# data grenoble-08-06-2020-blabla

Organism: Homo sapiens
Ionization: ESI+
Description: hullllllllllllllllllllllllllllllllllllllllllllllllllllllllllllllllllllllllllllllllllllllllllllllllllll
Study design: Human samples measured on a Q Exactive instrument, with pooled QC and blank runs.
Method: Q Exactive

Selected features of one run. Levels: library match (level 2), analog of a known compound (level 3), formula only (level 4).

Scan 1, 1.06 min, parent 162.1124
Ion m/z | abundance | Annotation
57.0342 | 1 | C3H5O+
58.0661 | 1 | 
60.0816 | 22 | C3H10N+
67.0551 | 1 | 
84.9603 | 3 | 
85.0290 | 10 | C4H5O2+ (loss of C3H11NO)
85.0653 | 4 | C5H9O+ (loss of C2H7NO2)
96.9514 | 1 | 
98.0967 | 1 | 
102.0917 | 8 | C5H12NO+ (loss of C2H4O2)
103.0394 | 26 | C4H7O3+ (loss of C3H9N)
116.1073 | 5 | C6H14NO+ (loss of CH2O2)
134.0699 | 1 | 
162.1124 | 100 | C7H16NO3+ precursor
Call: Ion formula C7H16NO3+; adduct and structure open.

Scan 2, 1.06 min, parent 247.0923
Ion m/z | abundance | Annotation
56.0502 | 6 | C3H6N+
60.0451 | 5 | C2H6NO+
70.0658 | 4 | C4H8N+
74.0607 | 11 | C3H8NO+
86.0606 | 17 | C4H8NO+
88.0398 | 12 | C3H6NO2+
90.0555 | 2 | 
102.0553 | 17 | C4H8NO2+
114.0552 | 21 | C5H8NO2+
116.0708 | 8 | C5H10NO2+
132.0655 | 69 | C5H10NO3+
146.0447 | 3 | 
160.0603 | 100 | C6H10NO4+ (loss of C3H5NO2)
188.0790 | 6 | 
247.0921 | 28 | C9H15N2O6+ precursor
Call: Ion formula C9H15N2O6+; adduct and structure open. Likely class: Carboxylic acids and derivatives.
Possible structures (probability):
- O=C(O)CN(CO)CCN(CC(=O)O)CC(=O)O as [M+H-H2O]+, p=17%
- C=[N+](CCN(CC(=O)O)CC(=O)O)CC(=O)O as [M]+, p=6%
- none of these, p=77%

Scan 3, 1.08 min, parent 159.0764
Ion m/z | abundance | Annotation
56.0503 | 12 | C3H6N+
60.0452 | 4 | 
70.0658 | 5 | C4H8N+ (loss of C2H3NO3)
72.0449 | 4 | C3H6NO+ (loss of C3H5NO2)
73.0767 | 2 | 
74.0607 | 5 | C3H8NO+ (loss of C3H3NO2)
85.0766 | 2 | 
86.0606 | 10 | C4H8NO+ (loss of C2H3NO2)
88.0398 | 7 | C3H6NO2+ (loss of C3H5NO)
102.0553 | 28 | C4H8NO2+ (loss of C2H3NO)
113.0714 | 4 | C5H9N2O+ (loss of CH2O2)
114.0552 | 10 | C5H8NO2+ (loss of CH3NO)
129.0659 | 100 | C5H9N2O2+ (loss of CH2O)
130.0500 | 15 | C5H8NO3+ (loss of CH3N)
131.0814 | 6 | C5H11N2O2+ (loss of CO)
132.0655 | 27 | C5H10NO3+ (loss of HCN)
141.0181 | 10 | 
159.0762 | 88 | C6H11N2O3+ precursor
Call: Ion formula C6H11N2O3+; adduct and structure open. Likely class: Carboxylic acids and derivatives.

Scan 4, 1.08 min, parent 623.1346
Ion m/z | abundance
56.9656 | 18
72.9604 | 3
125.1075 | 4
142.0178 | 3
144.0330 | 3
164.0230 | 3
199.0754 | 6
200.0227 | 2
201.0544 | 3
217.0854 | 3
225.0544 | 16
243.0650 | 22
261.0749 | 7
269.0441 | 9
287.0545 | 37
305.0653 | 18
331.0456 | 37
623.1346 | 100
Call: No confident match or formula.

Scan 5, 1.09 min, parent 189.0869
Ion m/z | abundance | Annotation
56.0503 | 39 | C3H6N+
58.0660 | 12 | C3H8N+
70.0659 | 5 | C4H8N+
74.0607 | 4 | 
84.0689 | 3 | 
86.0605 | 2 | 
88.0399 | 3 | 
99.0921 | 2 | 
102.0554 | 100 | C4H8NO2+ (loss of C3H5NO2)
114.0551 | 5 | C5H8NO2+ (loss of C2H5NO2)
130.0737 | 4 | 
132.0654 | 5 | C5H10NO3+ (loss of C2H3NO)
143.0815 | 13 | C6H11N2O2+ (loss of CH2O2)
145.0974 | 2 | 
160.0603 | 6 | C6H10NO4+ (loss of CH3N)
189.0870 | 26 | C7H13N2O4+ precursor
Call: Ion formula C7H13N2O4+; adduct and structure open. Likely class: Carboxylic acids and derivatives. May be an in-source fragment.

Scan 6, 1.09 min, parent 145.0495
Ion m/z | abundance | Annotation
53.0394 | 3 | 
55.0187 | 6 | C3H3O+ (loss of C3H6O3)
56.9655 | 4 | 
57.0343 | 5 | C3H5O+ (loss of C3H4O3)
58.0659 | 8 | 
69.0341 | 4 | C4H5O+ (loss of C2H4O3)
71.0498 | 31 | C4H7O+ (loss of C2H2O3)
81.0342 | 10 | C5H5O+ (loss of CH2O2 + H2O)
84.9602 | 42 | 
85.0290 | 13 | C4H5O2+ (loss of C2H4O2)
96.9498 | 3 | 
98.9871 | 7 | 
99.0445 | 100 | C5H7O2+ (loss of CH2O2)
102.9705 | 4 | 
116.9975 | 7 | 
127.0391 | 31 | C6H7O3+ (loss of H2O)
135.0079 | 7 | 
145.0496 | 21 | C6H9O4+ precursor
Call: Ion formula C6H9O4+; adduct and structure open.

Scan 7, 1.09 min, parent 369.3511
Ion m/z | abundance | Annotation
57.0707 | 7 | C4H9+
67.0549 | 10 | C5H7+
69.0706 | 9 | C5H9+
81.0705 | 17 | C6H9+
83.0861 | 7 | C6H11+
93.0704 | 8 | C7H9+
95.0861 | 17 | C7H11+
105.0703 | 9 | C8H9+
107.0860 | 8 | C8H11+
109.1015 | 16 | C8H13+
119.0859 | 7 | C9H11+
123.1169 | 6 | C9H15+
133.1011 | 7 | C10H13+
135.1168 | 13 | C10H15+
147.1167 | 24 | C11H15+
161.1324 | 15 | C12H17+
175.1481 | 6 | C13H19+
369.3511 | 100 | C27H45+ precursor
Call: Ion formula C27H45+; adduct and structure open. Likely class: Steroids and steroid derivatives.
Possible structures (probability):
- Cholestan-3-One, CC(C)CCCC(C)C1CCC2C3CCC4CC(=O)CCC4(C)C3CCC12C as [M+H-H2O]+, p=18%
- 5-beta-cholestan-3-beta,6-beta-diol, CC(C)CCCC(C)C1CCC2C3CC(O)C4CC(O)CCC4(C)C3CCC12C as [M+H-2H2O]+, p=7%
- 5beta-cholestane-3alpha,7alpha-diol, CC(C)CCCC(C)C1CCC2C3C(O)CC4CC(O)CCC4(C)C3CCC12C as [M+H-2H2O]+, p=6%
- 5alpha-Hydroxycholesterol, CC(C)CCCC(C)C1CCC2C3CCC4(O)CC(O)CCC4(C)C3CCC12C as [M+H-2H2O]+, p=6%
- CC(C)CCCC(C)C1CCC2C3CCC4CC(O)CC(O)C4(C)C3CCC12C as [M+H-2H2O]+, p=5%
- none of these, p=58%

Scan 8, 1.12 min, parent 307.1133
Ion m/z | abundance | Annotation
56.0503 | 18 | C3H6N+
60.0451 | 4 | C2H6NO+
74.0607 | 15 | C3H8NO+
86.0606 | 20 | C4H8NO+
88.0398 | 11 | C3H6NO2+
88.0762 | 6 | C4H10NO+
100.0761 | 9 | C5H10NO+
102.0553 | 19 | C4H8NO2+
114.0552 | 18 | C5H8NO2+
116.0707 | 2 | 
118.0865 | 2 | 
128.0705 | 9 | C6H10NO2+
132.0655 | 70 | C5H10NO3+
146.0811 | 52 | C6H12NO3+
160.0603 | 100 | C6H10NO4+
174.0760 | 80 | C7H12NO4+
261.1080 | 3 | 
307.1132 | 86 | C11H19N2O8+ precursor
Call: Likely formula C11H18N2O8 ([M+H]+, ion C11H19N2O8+). Likely class: Carboxylic acids and derivatives.
Possible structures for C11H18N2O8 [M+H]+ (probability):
- CC(C(=O)O)N(CCN(CC(=O)O)CC(=O)O)CC(=O)O, p=14%
- COC(=O)CN(CCN(CC(=O)O)CC(=O)O)CC(=O)O (in silico), p=4%
- CC(CN(CC(=O)O)CC(=O)O)N(CC(=O)O)CC(=O)O, p=3%
- none of these, p=79%

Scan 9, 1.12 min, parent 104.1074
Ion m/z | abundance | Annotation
58.0659 | 33 | C3H8N+ (loss of C2H6O)
60.0816 | 19 | C3H10N+ (loss of C2H4O)
86.0323 | 1 | 
86.9934 | 1 | 
104.1074 | 100 | C5H14NO+ precursor
Call: Ion formula C5H14NO+; adduct and structure open.

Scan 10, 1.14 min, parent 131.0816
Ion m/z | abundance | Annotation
56.0503 | 49 | C3H6N+ (loss of C2H5NO2)
58.0659 | 19 | C3H8N+ (loss of C2H3NO2)
70.0657 | 6 | C4H8N+ (loss of CH3NO2)
72.0689 | 17 | 
84.9602 | 74 | 
85.0483 | 12 | 
85.0766 | 30 | C4H9N2+ (loss of CH2O2)
85.0845 | 6 | 
86.0606 | 10 | C4H8NO+ (loss of CH3NO)
86.0968 | 8 | 
88.0397 | 20 | C3H6NO2+ (loss of C2H5N)
90.0554 | 100 | C3H8NO2+ (loss of C2H3N)
101.0713 | 7 | C4H9N2O+ (loss of CH2O)
102.0553 | 82 | C4H8NO2+ (loss of CH3N)
102.9707 | 16 | 
114.0549 | 6 | C5H8NO2+ (loss of NH3)
120.9808 | 6 | 
131.0813 | 79 | C5H11N2O2+ precursor
Call: Ion formula C5H11N2O2+; adduct and structure open.

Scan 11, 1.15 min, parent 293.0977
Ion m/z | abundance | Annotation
56.0504 | 5 | C3H6N+
60.0452 | 5 | C2H6NO+
74.0607 | 10 | C3H8NO+
86.0606 | 19 | C4H8NO+
88.0399 | 10 | C3H6NO2+
102.0553 | 6 | C4H8NO2+
114.0552 | 14 | C5H8NO2+
132.0656 | 78 | C5H10NO3+
160.0604 | 100 | C6H10NO4+
293.0975 | 40 | C10H17N2O8+ precursor
Call: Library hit: EDTA; C10H16N2O8; [M+H]+; OC(=O)CN(CCN(CC(=O)O)CC(=O)O)CC(=O)O. Compound class: Carboxylic acids and derivatives.

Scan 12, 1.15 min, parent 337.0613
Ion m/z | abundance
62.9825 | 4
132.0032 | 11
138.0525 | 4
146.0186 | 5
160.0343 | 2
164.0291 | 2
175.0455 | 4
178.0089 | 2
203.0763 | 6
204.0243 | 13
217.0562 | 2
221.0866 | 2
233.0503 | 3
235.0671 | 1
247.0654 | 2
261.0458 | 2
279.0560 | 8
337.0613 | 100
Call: No annotation.

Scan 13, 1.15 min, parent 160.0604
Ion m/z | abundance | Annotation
56.0503 | 18 | C3H6N+
60.0452 | 15 | C2H6NO+
74.0607 | 24 | C3H8NO+ (loss of C3H2O3)
86.0606 | 44 | C4H8NO+ (loss of C2H2O3)
88.0398 | 26 | C3H6NO2+ (loss of C3H4O2)
102.0553 | 15 | C4H8NO2+ (loss of C2H2O2)
104.0710 | 4 | 
114.0552 | 35 | C5H8NO2+ (loss of CH2O2)
114.0916 | 2 | 
118.0653 | 8 | 
130.0700 | 3 | 
132.0655 | 100 | C5H10NO3+ (loss of CO)
160.0605 | 24 | C6H10NO4+ precursor
Call: Ion formula C6H10NO4+; adduct and structure open. Likely class: Carboxylic acids and derivatives. May be an in-source fragment.

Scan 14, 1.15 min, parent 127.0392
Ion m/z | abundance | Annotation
53.0394 | 8 | C4H5+ (loss of C2H2O3)
55.0186 | 12 | C3H3O+ (loss of C3H4O2)
55.0549 | 2 | C4H7+ (loss of C2O3)
57.0343 | 4 | C3H5O+ (loss of C3H2O2)
67.0550 | 2 | 
69.0342 | 11 | C4H5O+ (loss of C2H2O2)
71.0499 | 13 | C4H7O+ (loss of C2O2)
81.0341 | 13 | C5H5O+ (loss of CH2O2)
81.0453 | 12 | 
81.0704 | 6 | 
85.0288 | 2 | C4H5O2+ (loss of C2H2O)
85.0767 | 3 | 
96.9494 | 2 | 
99.0444 | 10 | C5H7O2+ (loss of CO)
99.0553 | 2 | 
109.0287 | 13 | C6H5O2+ (loss of H2O)
109.0478 | 2 | 
127.0390 | 100 | C6H7O3+ precursor
Call: Ion formula C6H7O3+; adduct and structure open.

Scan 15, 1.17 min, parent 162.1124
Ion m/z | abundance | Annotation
57.0342 | 1 | C3H5O+
58.0659 | 1 | 
60.0816 | 22 | C3H10N+
84.9603 | 5 | 
85.0289 | 9 | C4H5O2+ (loss of C3H11NO)
102.0917 | 7 | C5H12NO+ (loss of C2H4O2)
102.9707 | 1 | 
103.0393 | 27 | C4H7O3+ (loss of C3H9N)
116.9720 | 1 | 
117.0548 | 1 | 
134.0698 | 1 | 
162.1124 | 100 | C7H16NO3+ precursor
Call: Ion formula C7H16NO3+; adduct and structure open. Likely class: Organonitrogen compounds.

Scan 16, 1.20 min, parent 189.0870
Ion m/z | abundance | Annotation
56.0503 | 33 | C3H6N+
58.0659 | 13 | C3H8N+
70.0659 | 6 | C4H8N+
74.0606 | 3 | 
102.0554 | 100 | C4H8NO2+ (loss of C3H5NO2)
114.0552 | 4 | C5H8NO2+ (loss of C2H5NO2)
130.0737 | 3 | 
132.0654 | 4 | 
143.0814 | 9 | C6H11N2O2+ (loss of CH2O2)
145.0973 | 2 | 
160.0605 | 4 | C6H10NO4+ (loss of CH3N)
189.0870 | 28 | C7H13N2O4+ precursor
Call: Ion formula C7H13N2O4+; adduct and structure open. Likely class: Carboxylic acids and derivatives. May be an in-source fragment.

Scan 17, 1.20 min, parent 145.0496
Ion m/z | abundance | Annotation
53.0393 | 5 | C4H5+ (loss of C2H4O4)
55.0185 | 7 | C3H3O+ (loss of C3H6O3)
57.0341 | 5 | C3H5O+ (loss of C3H4O3)
69.0341 | 5 | C4H5O+ (loss of C2H4O3)
71.0498 | 36 | C4H7O+ (loss of C2H2O3)
75.0268 | 4 | 
81.0341 | 9 | C5H5O+ (loss of CH2O2 + H2O)
84.9603 | 29 | 
85.0292 | 11 | C4H5O2+ (loss of C2H4O2)
93.0373 | 3 | 
96.9505 | 3 | 
98.9871 | 5 | 
99.0445 | 100 | C5H7O2+ (loss of CH2O2)
102.9708 | 3 | 
116.9970 | 8 | 
127.0391 | 33 | C6H7O3+ (loss of H2O)
135.0076 | 5 | 
145.0494 | 21 | C6H9O4+ precursor
Call: Ion formula C6H9O4+; adduct and structure open.

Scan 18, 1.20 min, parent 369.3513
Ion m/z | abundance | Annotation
55.0550 | 6 | C4H7+
67.0550 | 9 | C5H7+
69.0706 | 8 | C5H9+
81.0705 | 16 | C6H9+
83.0861 | 8 | C6H11+
93.0703 | 7 | C7H9+
95.0860 | 17 | C7H11+
105.0701 | 9 | C8H9+
107.0859 | 7 | C8H11+
109.1015 | 17 | C8H13+
119.0858 | 8 | C9H11+
121.1011 | 5 | C9H13+
133.1011 | 8 | C10H13+
135.1168 | 14 | C10H15+
147.1168 | 22 | C11H15+
161.1323 | 15 | C12H17+
175.1478 | 6 | C13H19+
369.3511 | 100 | C27H45+ precursor
Call: Ion formula C27H45+; adduct and structure open.

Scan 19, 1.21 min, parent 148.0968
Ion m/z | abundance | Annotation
58.0659 | 9 | C3H8N+ (loss of C3H6O3)
60.0452 | 5 | C2H6NO+ (loss of C4H8O2)
62.0608 | 54 | C2H8NO+ (loss of C4H6O2)
72.0815 | 6 | C4H10N+ (loss of C2H4O3)
84.0450 | 10 | C4H6NO+ (loss of C2H8O2)
84.0813 | 3 | 
85.0482 | 3 | 
87.0446 | 100 | C4H7O2+ (loss of C2H7NO)
88.0396 | 2 | 
102.0553 | 4 | 
102.0918 | 14 | C5H12NO+ (loss of CH2O2)
106.0501 | 8 | C3H8NO3+ (loss of C3H6)
130.0498 | 4 | 
130.0859 | 2 | 
131.0533 | 3 | 
148.0967 | 49 | C6H14NO3+ precursor
Call: Ion formula C6H14NO3+; adduct and structure open.

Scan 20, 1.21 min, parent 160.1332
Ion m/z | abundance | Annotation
55.0551 | 15 | C4H7+
59.0500 | 3 | C3H7O+
60.0816 | 30 | C3H10N+
74.0606 | 1 | 
83.0497 | 8 | C5H7O+ (loss of C3H11NO)
86.0607 | 2 | C4H8NO+ (loss of C4H10O)
101.0601 | 40 | C5H9O2+ (loss of C3H9N)
114.0551 | 1 | 
132.0656 | 4 | 
160.1331 | 100 | C8H18NO2+ precursor
Call: Ion formula C8H18NO2+; adduct and structure open.

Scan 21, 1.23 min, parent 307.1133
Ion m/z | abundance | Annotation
56.0503 | 18 | C3H6N+
60.0451 | 5 | C2H6NO+
70.0657 | 5 | C4H8N+
74.0608 | 16 | C3H8NO+
86.0606 | 18 | C4H8NO+
88.0398 | 9 | C3H6NO2+
88.0763 | 11 | C4H10NO+
100.0760 | 11 | C5H10NO+
102.0554 | 19 | C4H8NO2+
114.0552 | 14 | C5H8NO2+
116.0708 | 27 | C5H10NO2+
118.0864 | 4 | 
128.0705 | 10 | C6H10NO2+
132.0656 | 77 | C5H10NO3+
146.0811 | 55 | C6H12NO3+
160.0603 | 100 | C6H10NO4+
174.0760 | 76 | C7H12NO4+
307.1132 | 98 | C11H19N2O8+ precursor
Call: Likely formula C11H18N2O8 ([M+H]+, ion C11H19N2O8+).

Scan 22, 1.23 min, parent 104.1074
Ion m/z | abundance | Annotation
58.0659 | 40 | C3H8N+ (loss of C2H6O)
60.0815 | 18 | C3H10N+ (loss of C2H4O)
86.0605 | 1 | 
86.9932 | 1 | 
104.1074 | 100 | C5H14NO+ precursor
Call: Ion formula C5H14NO+; adduct and structure open.

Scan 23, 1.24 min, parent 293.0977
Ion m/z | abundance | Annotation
56.0503 | 6 | C3H6N+
60.0452 | 6 | C2H6NO+
74.0607 | 12 | C3H8NO+
86.0606 | 17 | C4H8NO+
88.0398 | 9 | C3H6NO2+
102.0553 | 6 | C4H8NO2+
104.0710 | 2 | C4H10NO2+
114.0552 | 14 | C5H8NO2+
132.0656 | 75 | C5H10NO3+
160.0603 | 100 | C6H10NO4+
247.0921 | 3 | 
293.0975 | 44 | C10H17N2O8+ precursor
Call: [M+H]+ of EDTA (C10H16N2O8); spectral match. O=C(O)CN(CCN(CC(=O)O)CC(=O)O)CC(=O)O. Belongs to Carboxylic acids and derivatives.

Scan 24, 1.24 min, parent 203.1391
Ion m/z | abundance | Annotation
60.0450 | 2 | 
70.0657 | 2 | 
84.0814 | 81 | C5H10N+
85.0651 | 2 | C5H9O+
98.0969 | 64 | C6H12N+
115.1235 | 4 | C6H15N2+ (loss of C3H4O3)
116.1072 | 2 | C6H14NO+ (loss of C3H5NO2)
126.0916 | 7 | C7H12NO+ (loss of C2H7NO2)
130.0863 | 29 | C6H12NO2+ (loss of C3H7NO)
143.1178 | 43 | C7H15N2O+ (loss of C2H4O2)
161.1283 | 23 | C7H17N2O2+ (loss of C2H2O)
167.1181 | 4 | C9H15N2O+ (loss of 2 H2O)
172.0966 | 2 | C8H14NO3+ (loss of CH5N)
203.1388 | 100 | C9H19N2O3+ precursor
Call: Level 3: related to the [M+H]+ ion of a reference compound, CCCNCCCCC(NC(C)=O)C(=O)O, with -C2H4 (-28.0313 Da). Ion C9H19N2O3+, neutral C9H18N2O3.

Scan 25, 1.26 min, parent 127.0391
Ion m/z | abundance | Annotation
53.0394 | 8 | C4H5+ (loss of C2H2O3)
55.0187 | 12 | C3H3O+ (loss of C3H4O2)
55.0550 | 2 | C4H7+ (loss of C2O3)
57.0342 | 4 | C3H5O+ (loss of C3H2O2)
67.0549 | 2 | 
69.0341 | 10 | C4H5O+ (loss of C2H2O2)
71.0499 | 12 | C4H7O+ (loss of C2O2)
81.0341 | 13 | C5H5O+ (loss of CH2O2)
81.0453 | 3 | 
81.0706 | 6 | 
82.0657 | 1 | 
83.0498 | 1 | C5H7O+ (loss of CO2)
85.0289 | 2 | C4H5O2+ (loss of C2H2O)
85.0766 | 2 | 
97.0291 | 1 | C5H5O2+ (loss of CH2O)
99.0445 | 9 | C5H7O2+ (loss of CO)
109.0287 | 16 | C6H5O2+ (loss of H2O)
127.0391 | 100 | C6H7O3+ precursor
Call: Ion formula C6H7O3+; adduct and structure open.

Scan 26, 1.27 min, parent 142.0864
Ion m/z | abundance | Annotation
56.9429 | 2 | 
68.0501 | 2 | 
72.9377 | 2 | 
84.0812 | 3 | C5H10N+ (loss of C2H2O2)
96.0813 | 58 | C6H10N+ (loss of CH2O2)
113.9640 | 2 | 
142.0863 | 100 | C7H12NO2+ precursor
Call: Ion formula C7H12NO2+; adduct and structure open. Likely class: Carboxylic acids and derivatives. May be an in-source fragment.

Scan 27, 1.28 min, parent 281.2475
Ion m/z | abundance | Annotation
55.0550 | 64 | C4H7+
57.0707 | 35 | C4H9+
67.0550 | 35 | C5H7+
69.0706 | 100 | C5H9+
81.0705 | 50 | C6H9+
83.0862 | 79 | C6H11+
93.0703 | 25 | C7H9+
95.0860 | 57 | C7H11+
97.1016 | 73 | C7H13+
105.0702 | 21 | C8H9+
107.0858 | 27 | C8H11+
109.1016 | 30 | C8H13+
111.1171 | 36 | C8H15+
121.1012 | 19 | C9H13+
133.1012 | 23 | C10H13+
160.0429 | 29 | 
245.2261 | 60 | 
263.2366 | 67 | 
Call: Ion formula C18H33O2+; adduct and structure open. Likely class: Fatty Acyls.

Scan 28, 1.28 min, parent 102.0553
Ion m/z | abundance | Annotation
56.0503 | 27 | C3H6N+ (loss of CH2O2)
57.0343 | 15 | C3H5O+ (loss of CH3NO)
60.0452 | 10 | C2H6NO+ (loss of C2H2O)
74.0243 | 3 | 
74.0607 | 6 | C3H8NO+ (loss of CO)
84.0450 | 22 | C4H6NO+ (loss of H2O)
84.9603 | 6 | 
85.0290 | 100 | C4H5O2+ (loss of NH3)
87.0684 | 7 | 
102.0553 | 37 | C4H8NO2+ precursor
Call: Ion formula C4H8NO2+; adduct and structure open. May be an in-source fragment.

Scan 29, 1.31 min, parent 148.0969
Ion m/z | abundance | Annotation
58.9958 | 19 | 
74.0244 | 100 | C2H4NO2+ (loss of C4H10O)
76.0223 | 6 | 
84.0449 | 8 | C4H6NO+ (loss of C2H8O2)
84.0816 | 4 | C5H10N+ (loss of CH2O2 + H2O)
85.0113 | 20 | 
86.9905 | 16 | 
95.9387 | 2 | 
96.9488 | 2 | 
102.0377 | 16 | 
102.0553 | 2 | 
105.0007 | 9 | 
130.0863 | 6 | C6H12NO2+ (loss of H2O)
131.0162 | 14 | 
148.0973 | 3 | C6H14NO3+ precursor
Call: Ion formula C6H14NO3+; adduct and structure open. Likely class: Carboxylic acids and derivatives.
